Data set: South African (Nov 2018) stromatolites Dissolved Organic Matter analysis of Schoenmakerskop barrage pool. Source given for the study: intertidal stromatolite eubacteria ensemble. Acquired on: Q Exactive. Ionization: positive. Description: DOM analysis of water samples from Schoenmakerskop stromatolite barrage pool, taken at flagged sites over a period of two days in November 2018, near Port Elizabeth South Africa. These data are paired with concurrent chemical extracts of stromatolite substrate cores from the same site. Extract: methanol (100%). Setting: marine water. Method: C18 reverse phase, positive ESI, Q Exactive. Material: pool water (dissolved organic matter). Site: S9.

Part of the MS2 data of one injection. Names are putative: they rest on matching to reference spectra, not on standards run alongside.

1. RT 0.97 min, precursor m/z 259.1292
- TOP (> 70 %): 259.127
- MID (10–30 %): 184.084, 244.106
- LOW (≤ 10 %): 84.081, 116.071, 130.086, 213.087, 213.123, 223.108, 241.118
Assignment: Likely formula C11H18N2O5 ([M+H]+, ion C11H19N2O5+). Estimated probability 0.92.
Fragment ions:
- m/z 84.081 C5H10N+ (loss of C6H9NO5)
- m/z 116.071 C5H10NO2+ (loss of C6H9NO3)
- m/z 130.086 C6H12NO2+ (loss of C5H7NO3)
- m/z 184.084 C8H12N2O3+•
- m/z 213.087 C9H13N2O4+ (loss of C2H6O)
- m/z 213.123 C10H17N2O3+ (loss of CH2O2)
- m/z 223.108 C11H15N2O3+ (loss of 2 H2O)
- m/z 241.118 C11H17N2O4+ (loss of H2O)
- m/z 244.106 C10H16N2O5+•
- m/z 259.127 C11H19N2O5+ (precursor)

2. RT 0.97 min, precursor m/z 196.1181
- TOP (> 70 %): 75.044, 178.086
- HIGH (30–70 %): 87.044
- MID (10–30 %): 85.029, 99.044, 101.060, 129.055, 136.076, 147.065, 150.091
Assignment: Likely formula C7H14O5 ([M+NH4]+, ion C7H18NO5+). Class: Organooxygen compounds. Estimated probability 0.93.
Fragment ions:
- m/z 75.044 C3H7O2+ (loss of C4H11NO3)
- m/z 85.029 C4H5O2+ (loss of C3H13NO3)
- m/z 87.044 C4H7O2+ (loss of C3H11NO3)
- m/z 99.044 C5H7O2+ (loss of C2H11NO3)
- m/z 101.060 C5H9O2+ (loss of C2H9NO3)
- m/z 129.055 C6H9O3+ (loss of CH9NO2)
- m/z 147.065 C6H11O4+ (loss of CH7NO)
Chance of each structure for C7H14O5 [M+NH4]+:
- 4% 2-(dimethoxymethyl)oxolane-3,4-diol, COC(OC)C1OCC(O)C1O
- 3% 5-(hydroxymethyl)-2,4-dimethoxyoxolan-3-ol, COC1OC(CO)C(OC)C1O
- 3% 2-(hydroxymethyl)-4,5-dimethoxyoxolan-3-ol, COC1OC(CO)C(O)C1OC
- 90% not listed

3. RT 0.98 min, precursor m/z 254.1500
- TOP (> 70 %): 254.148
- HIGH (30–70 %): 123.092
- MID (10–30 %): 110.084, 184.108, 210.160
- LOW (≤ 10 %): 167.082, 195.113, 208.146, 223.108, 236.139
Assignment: Likely formula C12H19N3O3 ([M+H]+, ion C12H20N3O3+). Estimated probability 0.87.
Fragment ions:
- m/z 123.092 C7H11N2+ (loss of C5H9NO3)
- m/z 167.082 C8H11N2O2+ (loss of C4H9NO)
- m/z 184.108 C8H14N3O2+ (loss of C4H6O)
- m/z 195.113 C10H15N2O2+ (loss of C2H5NO)
- m/z 210.160 C11H20N3O+ (loss of CO2)
- m/z 223.108 C11H15N2O3+ (loss of CH5N)
- m/z 236.139 C12H18N3O2+ (loss of H2O)
- m/z 254.148 C12H20N3O3+ (precursor)

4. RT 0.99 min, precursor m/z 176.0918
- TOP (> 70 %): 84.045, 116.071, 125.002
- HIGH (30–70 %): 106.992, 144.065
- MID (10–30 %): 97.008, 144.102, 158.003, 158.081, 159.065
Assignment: Likely formula C7H13NO4 ([M+H]+, ion C7H14NO4+). Estimated probability 0.94.
Fragment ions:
- m/z 84.045 C4H6NO+ (loss of C3H8O3)
- m/z 116.071 C5H10NO2+ (loss of C2H4O2)
- m/z 144.065 C6H10NO3+ (loss of CH4O)
- m/z 158.081 C7H12NO3+ (loss of H2O)
- m/z 159.065 C7H11O4+ (loss of NH3)
Chance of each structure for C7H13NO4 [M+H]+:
- 43% dimethyl 2-aminopentanedioate, COC(=O)CCC(N)C(=O)OC
- 4% Poly(gamma-ethyl L-glutamate), CCOC(=O)CCC(N)C(=O)O
- 53% not listed

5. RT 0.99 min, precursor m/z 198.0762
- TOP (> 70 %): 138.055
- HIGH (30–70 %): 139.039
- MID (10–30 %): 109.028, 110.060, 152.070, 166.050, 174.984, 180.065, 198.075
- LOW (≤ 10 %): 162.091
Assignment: Composition C9H12NO4+; not identified further. Estimated probability 1.00.
Fragment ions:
- m/z 109.028 C6H5O2+ (loss of C3H7NO2)
- m/z 110.060 C6H8NO+ (loss of C3H4O3)
- m/z 138.055 C7H8NO2+ (loss of C2H4O2)
- m/z 139.039 C7H7O3+ (loss of C2H5NO)
- m/z 152.070 C8H10NO2+ (loss of CH2O2)
- m/z 166.050 C8H8NO3+ (loss of CH4O)
- m/z 180.065 C9H10NO3+ (loss of H2O)
- m/z 198.075 C9H12NO4+ (precursor)

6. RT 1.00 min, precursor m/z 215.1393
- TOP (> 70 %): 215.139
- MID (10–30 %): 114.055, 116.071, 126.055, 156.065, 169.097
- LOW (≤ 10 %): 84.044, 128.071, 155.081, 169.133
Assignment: Likely formula C10H18N2O3 ([M+H]+, ion C10H19N2O3+). Estimated probability 0.86.
Fragment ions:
- m/z 84.044 C4H6NO+ (loss of C6H13NO2)
- m/z 114.055 C5H8NO2+ (loss of C5H11NO)
- m/z 116.071 C5H10NO2+ (loss of C5H9NO)
- m/z 126.055 C6H8NO2+ (loss of C4H11NO)
- m/z 128.071 C6H10NO2+ (loss of C4H9NO)
- m/z 155.081 C7H11N2O2+ (loss of C3H8O)
- m/z 156.065 C7H10NO3+ (loss of C3H9N)
- m/z 169.097 C8H13N2O2+ (loss of C2H6O)
- m/z 169.133 C9H17N2O+ (loss of CH2O2)
- m/z 215.139 C10H19N2O3+ (precursor)

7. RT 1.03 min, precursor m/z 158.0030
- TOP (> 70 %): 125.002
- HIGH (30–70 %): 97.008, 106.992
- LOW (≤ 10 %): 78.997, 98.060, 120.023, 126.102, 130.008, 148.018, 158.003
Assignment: No annotation.

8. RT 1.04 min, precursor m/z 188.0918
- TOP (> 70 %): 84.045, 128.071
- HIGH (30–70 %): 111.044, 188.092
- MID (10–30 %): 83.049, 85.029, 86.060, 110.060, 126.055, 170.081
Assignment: Composition C8H14NO4+; not identified further. Estimated probability 1.00.
Fragment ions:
- m/z 83.049 C5H7O+ (loss of C3H7NO3)
- m/z 84.045 C4H6NO+ (loss of C4H8O3)
- m/z 85.029 C4H5O2+ (loss of C4H9NO2)
- m/z 86.060 C4H8NO+ (loss of C4H6O3)
- m/z 110.060 C6H8NO+ (loss of C2H6O3)
- m/z 111.044 C6H7O2+ (loss of C2H7NO2)
- m/z 126.055 C6H8NO2+ (loss of C2H6O2)
- m/z 128.071 C6H10NO2+ (loss of C2H4O2)
- m/z 170.081 C8H12NO3+ (loss of H2O)
- m/z 188.092 C8H14NO4+ (precursor)

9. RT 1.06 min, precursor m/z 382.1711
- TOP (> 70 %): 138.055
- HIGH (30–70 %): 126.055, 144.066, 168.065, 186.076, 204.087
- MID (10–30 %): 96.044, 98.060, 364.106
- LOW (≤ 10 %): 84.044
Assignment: Likely formula C15H27NO10 ([M+H]+, ion C15H28NO10+). Estimated probability 0.98.
Fragment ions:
- m/z 84.044 C4H6NO+
- m/z 96.044 C5H6NO+
- m/z 98.060 C5H8NO+
- m/z 126.055 C6H8NO2+
- m/z 138.055 C7H8NO2+
- m/z 144.066 C6H10NO3+
- m/z 168.065 C8H10NO3+
- m/z 186.076 C8H12NO4+ (loss of C7H16O6)
- m/z 204.087 C8H14NO5+ (loss of C7H14O5)

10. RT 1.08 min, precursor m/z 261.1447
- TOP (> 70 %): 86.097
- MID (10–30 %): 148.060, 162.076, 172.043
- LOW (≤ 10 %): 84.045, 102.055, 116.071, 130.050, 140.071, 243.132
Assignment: Tentative: Leu-Glu (C11H20N2O5, [M+H]+), CC(C)CC(N)C(=O)NC(CCC(=O)O)C(=O)O, or a close isomer.
Fragment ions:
- m/z 84.045 C4H6NO+ (loss of C7H15NO4)
- m/z 86.097 C5H12N+ (loss of C6H9NO5)
- m/z 102.055 C4H8NO2+ (loss of C7H13NO3)
- m/z 116.071 C5H10NO2+ (loss of C6H11NO3)
- m/z 130.050 C5H8NO3+ (loss of C6H13NO2)
- m/z 148.060 C5H10NO4+ (loss of C6H11NO)
- m/z 162.076 C6H12NO4+ (loss of C5H9NO)

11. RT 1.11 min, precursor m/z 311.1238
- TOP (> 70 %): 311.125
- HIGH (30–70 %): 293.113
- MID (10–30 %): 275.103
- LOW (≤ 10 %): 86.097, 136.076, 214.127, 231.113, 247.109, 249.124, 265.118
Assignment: Likely formula C14H18N2O6 ([M+H]+, ion C14H19N2O6+). Estimated probability 0.86.
Fragment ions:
- m/z 86.097 C5H12N+
- m/z 136.076 C8H10NO+ (loss of C6H9NO5)
- m/z 231.113 C13H15N2O2+ (loss of CH4O4)
- m/z 247.109 C13H15N2O3+ (loss of CH2O2 + H2O)
- m/z 249.124 C13H17N2O3+ (loss of CH2O3)
- m/z 265.118 C13H17N2O4+ (loss of CH2O2)
- m/z 275.103 C14H15N2O4+ (loss of 2 H2O)
- m/z 293.113 C14H17N2O5+ (loss of H2O)
- m/z 311.125 C14H19N2O6+ (precursor)

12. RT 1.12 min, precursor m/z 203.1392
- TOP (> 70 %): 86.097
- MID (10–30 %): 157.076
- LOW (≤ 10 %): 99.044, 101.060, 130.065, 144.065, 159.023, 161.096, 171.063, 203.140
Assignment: Likely formula C9H18N2O3 ([M+H]+, ion C9H19N2O3+). Estimated probability 0.96.
Fragment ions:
- m/z 86.097 C5H12N+ (loss of C4H7NO3)
- m/z 203.140 C9H19N2O3+ (precursor)
Chance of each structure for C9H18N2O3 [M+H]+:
- 23% Ala-Ile, CCC(C)C(NC(=O)C(C)N)C(=O)O
- 4% Ala-Leu, CC(C)CC(NC(=O)C(C)N)C(=O)O
- 73% not listed

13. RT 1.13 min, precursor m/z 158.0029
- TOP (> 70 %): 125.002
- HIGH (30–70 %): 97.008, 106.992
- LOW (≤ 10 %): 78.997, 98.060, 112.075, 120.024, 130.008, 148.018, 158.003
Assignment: No confident match or formula.

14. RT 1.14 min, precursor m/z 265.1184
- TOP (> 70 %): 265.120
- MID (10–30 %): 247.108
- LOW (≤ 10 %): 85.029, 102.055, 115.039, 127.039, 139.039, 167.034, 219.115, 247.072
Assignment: Composition C13H17N2O4+; not identified further. Estimated probability 1.00.
Fragment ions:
- m/z 85.029 C4H5O2+ (loss of C9H12N2O2)
- m/z 102.055 C4H8NO2+ (loss of C9H9NO2)
- m/z 115.039 C5H7O3+ (loss of C8H10N2O)
- m/z 127.039 C6H7O3+ (loss of C7H10N2O)
- m/z 139.039 C7H7O3+ (loss of C6H10N2O)
- m/z 167.034 C8H7O4+ (loss of C5H10N2)
- m/z 247.108 C13H15N2O3+ (loss of H2O)
- m/z 265.120 C13H17N2O4+ (precursor)

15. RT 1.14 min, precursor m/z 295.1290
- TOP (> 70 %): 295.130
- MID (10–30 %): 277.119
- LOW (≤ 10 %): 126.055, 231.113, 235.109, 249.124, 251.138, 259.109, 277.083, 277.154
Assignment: Composition C14H19N2O5+; not identified further. Estimated probability 1.00.
Fragment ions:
- m/z 126.055 C6H8NO2+ (loss of C8H11NO3)
- m/z 231.113 C13H15N2O2+ (loss of CH2O2 + H2O)
- m/z 249.124 C13H17N2O3+ (loss of CH2O2)
- m/z 259.109 C14H15N2O3+ (loss of 2 H2O)
- m/z 277.119 C14H17N2O4+ (loss of H2O)
- m/z 295.130 C14H19N2O5+ (precursor)

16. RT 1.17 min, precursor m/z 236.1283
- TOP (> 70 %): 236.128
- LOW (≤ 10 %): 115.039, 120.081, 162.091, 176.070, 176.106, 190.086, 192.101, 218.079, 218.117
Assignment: Composition C13H18NO3+; not identified further. Estimated probability 0.98.
Fragment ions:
- m/z 115.039 C5H7O3+ (loss of C8H11N)
- m/z 120.081 C8H10N+ (loss of C5H8O3)
- m/z 162.091 C10H12NO+ (loss of C3H6O2)
- m/z 176.070 C10H10NO2+ (loss of C3H8O)
- m/z 176.106 C11H14NO+ (loss of C2H4O2)
- m/z 190.086 C11H12NO2+ (loss of C2H6O)
- m/z 192.101 C11H14NO2+ (loss of C2H4O)
- m/z 218.117 C13H16NO2+ (loss of H2O)
- m/z 236.128 C13H18NO3+ (precursor)

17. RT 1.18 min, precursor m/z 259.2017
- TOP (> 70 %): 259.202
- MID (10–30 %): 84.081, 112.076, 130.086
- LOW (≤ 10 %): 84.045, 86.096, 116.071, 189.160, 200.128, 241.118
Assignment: Best ion formula, uncertain: C13H27N2O3+. Estimated probability 0.82.
Fragment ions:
- m/z 84.045 C4H6NO+ (loss of C9H21NO2)
- m/z 84.081 C5H10N+ (loss of C8H17NO3)
- m/z 86.096 C5H12N+ (loss of C8H15NO3)
- m/z 112.076 C6H10NO+ (loss of C7H17NO2)
- m/z 116.071 C5H10NO2+ (loss of C8H17NO)
- m/z 130.086 C6H12NO2+ (loss of C7H15NO)
- m/z 189.160 C9H21N2O2+ (loss of C4H6O)
- m/z 200.128 C10H18NO3+ (loss of C3H9N)
- m/z 259.202 C13H27N2O3+ (precursor)

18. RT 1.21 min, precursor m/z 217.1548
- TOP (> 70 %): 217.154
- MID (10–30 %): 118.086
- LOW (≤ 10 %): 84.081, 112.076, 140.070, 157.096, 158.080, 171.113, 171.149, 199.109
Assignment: Likely formula C10H20N2O3 ([M+H]+, ion C10H21N2O3+). Estimated probability 0.94.
Fragment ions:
- m/z 84.081 C5H10N+ (loss of C5H11NO3)
- m/z 112.076 C6H10NO+ (loss of C4H11NO2)
- m/z 118.086 C5H12NO2+ (loss of C5H9NO)
- m/z 140.070 C7H10NO2+ (loss of C3H11NO)
- m/z 157.096 C7H13N2O2+ (loss of C3H8O)
- m/z 158.080 C7H12NO3+ (loss of C3H9N)
- m/z 171.113 C8H15N2O2+ (loss of C2H6O)
- m/z 171.149 C9H19N2O+ (loss of CH2O2)
- m/z 217.154 C10H21N2O3+ (precursor)

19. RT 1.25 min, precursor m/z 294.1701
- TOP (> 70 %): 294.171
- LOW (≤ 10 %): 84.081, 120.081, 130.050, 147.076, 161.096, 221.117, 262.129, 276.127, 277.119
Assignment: Composition C16H24NO4+; not identified further. Estimated probability 0.95.
Fragment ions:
- m/z 84.081 C5H10N+
- m/z 120.081 C8H10N+ (loss of C8H14O4)
- m/z 130.050 C5H8NO3+ (loss of C11H16O)
- m/z 161.096 C11H13O+ (loss of C5H11NO3)
- m/z 221.117 C13H17O3+ (loss of C3H7NO)
- m/z 294.171 C16H24NO4+ (precursor)

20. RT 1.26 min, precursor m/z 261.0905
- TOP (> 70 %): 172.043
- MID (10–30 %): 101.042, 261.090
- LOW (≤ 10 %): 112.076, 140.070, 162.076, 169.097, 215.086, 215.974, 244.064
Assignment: Composition C10H17N2O4S+; not identified further. Estimated probability 0.95.
Fragment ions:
- m/z 101.042 C5H9S+ (loss of C5H8N2O4)
- m/z 140.070 C7H10NO2+ (loss of C3H7NO2S)
- m/z 162.076 C6H12NO4+ (loss of C4H5NS)
- m/z 169.097 C8H13N2O2+ (loss of C2H4O2S)
- m/z 172.043 C7H10NO2S+ (loss of C3H7NO2)
- m/z 215.086 C9H15N2O2S+ (loss of CH2O2)
- m/z 244.064 C10H14NO4S+ (loss of NH3)
- m/z 261.090 C10H17N2O4S+ (precursor)
